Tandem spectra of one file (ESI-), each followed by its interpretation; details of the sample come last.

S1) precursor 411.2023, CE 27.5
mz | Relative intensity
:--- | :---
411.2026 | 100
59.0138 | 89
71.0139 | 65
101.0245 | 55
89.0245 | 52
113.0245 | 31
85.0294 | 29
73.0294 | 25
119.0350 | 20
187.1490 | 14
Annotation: Likely formula C21H32O8 ([M-H]-, ion C21H31O8-). Confidence 0.93.
Possible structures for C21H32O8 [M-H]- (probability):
- CC(=O)OCC1OC(OC(C)C=CC2C(C)=CC(=O)CC2(C)C)C(O)C(O)C1O: 0.29
- CC(=O)OC1C(OC(C)C=CC2C(C)=CC(=O)CC2(C)C)OC(CO)C(O)C1O (in silico): 0.03
- other: 0.68
Assigned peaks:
- 411.2026 = C21H31O8- precursor
- 187.1490 = C14H19-
- 119.0350 = C4H7O4-
- 113.0245 = C5H5O3-
- 101.0245 = C4H5O3-
- 89.0245 = C3H5O3-
- 85.0294 = C4H5O2-
- 73.0294 = C3H5O2-
- 71.0139 = C3H3O2-
- 59.0138 = C2H3O2-

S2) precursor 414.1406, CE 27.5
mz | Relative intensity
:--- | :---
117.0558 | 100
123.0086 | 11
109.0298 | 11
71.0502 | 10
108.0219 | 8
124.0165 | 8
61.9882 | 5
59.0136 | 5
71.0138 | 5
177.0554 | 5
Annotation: C18H24NO10- fits the precursor and fragments; [M-H]- of C18H25NO10. Structure not assigned.
Assigned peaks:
- 177.0554 = C10H9O3-
- 117.0558 = C5H9O3-
- 109.0298 = C6H5O2-
- 71.0502 = C4H7O-
- 71.0138 = C3H3O2-
- 59.0136 = C2H3O2-

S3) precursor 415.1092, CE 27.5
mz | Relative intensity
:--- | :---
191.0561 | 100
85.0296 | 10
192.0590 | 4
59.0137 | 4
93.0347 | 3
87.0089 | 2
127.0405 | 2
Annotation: Formula only (level 4): ion C14H23O14-; adduct uncertain.
Assigned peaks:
- 191.0561 = C7H11O6-
- 85.0296 = C4H5O2-

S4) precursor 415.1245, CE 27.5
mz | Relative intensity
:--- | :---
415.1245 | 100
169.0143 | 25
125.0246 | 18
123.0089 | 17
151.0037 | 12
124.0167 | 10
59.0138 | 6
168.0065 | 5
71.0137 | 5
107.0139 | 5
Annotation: Likely formula C18H24O11 ([M-H]-, ion C18H23O11-). Confidence 0.99.
Assigned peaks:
- 415.1245 = C18H23O11- precursor
- 169.0143 = C7H5O5-
- 168.0065 = C7H4O5-•
- 125.0246 = C6H5O3-
- 124.0167 = C6H4O3-•
- 71.0137 = C3H3O2-
- 59.0138 = C2H3O2-

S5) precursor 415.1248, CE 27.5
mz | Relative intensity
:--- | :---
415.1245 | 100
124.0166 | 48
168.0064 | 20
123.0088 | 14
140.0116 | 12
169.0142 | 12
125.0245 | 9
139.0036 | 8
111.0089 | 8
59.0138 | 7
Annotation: Likely formula C18H24O11 ([M-H]-, ion C18H23O11-). Confidence 0.98.
Assigned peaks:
- 415.1245 = C18H23O11- precursor
- 169.0142 = C7H5O5-
- 168.0064 = C7H4O5-•
- 140.0116 = C6H4O4-•
- 125.0245 = C6H5O3-
- 124.0166 = C6H4O3-•
- 111.0089 = C5H3O3-
- 59.0138 = C2H3O2-

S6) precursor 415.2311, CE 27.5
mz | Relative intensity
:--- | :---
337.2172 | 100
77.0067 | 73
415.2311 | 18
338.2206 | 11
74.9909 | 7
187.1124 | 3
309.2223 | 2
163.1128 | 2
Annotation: Composition C25H35O3S-; not identified further. Confidence 0.92.
Assigned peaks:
- 415.2311 = C25H35O3S- precursor
- 337.2172 = C23H29O2-
- 77.0067 = C2H5OS-
- 74.9909 = C2H3OS-

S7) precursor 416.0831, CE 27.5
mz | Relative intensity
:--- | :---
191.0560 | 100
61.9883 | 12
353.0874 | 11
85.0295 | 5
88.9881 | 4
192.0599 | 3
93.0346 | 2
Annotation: Tentative composition C16H18NO12-. Confidence 0.78.
Assigned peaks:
- 191.0560 = C7H11O6-
- 88.9881 = C2HO4-
- 85.0295 = C4H5O2-

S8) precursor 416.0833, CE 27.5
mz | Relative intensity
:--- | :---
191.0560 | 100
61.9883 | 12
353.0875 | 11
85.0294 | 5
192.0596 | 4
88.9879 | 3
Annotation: Tentative composition C16H18NO12-. Confidence 0.78.
Assigned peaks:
- 191.0560 = C7H11O6-
- 85.0294 = C4H5O2-

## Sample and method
Species named by the depositors: Bergenia purpurascens
Instrument: Q Exactive
Title: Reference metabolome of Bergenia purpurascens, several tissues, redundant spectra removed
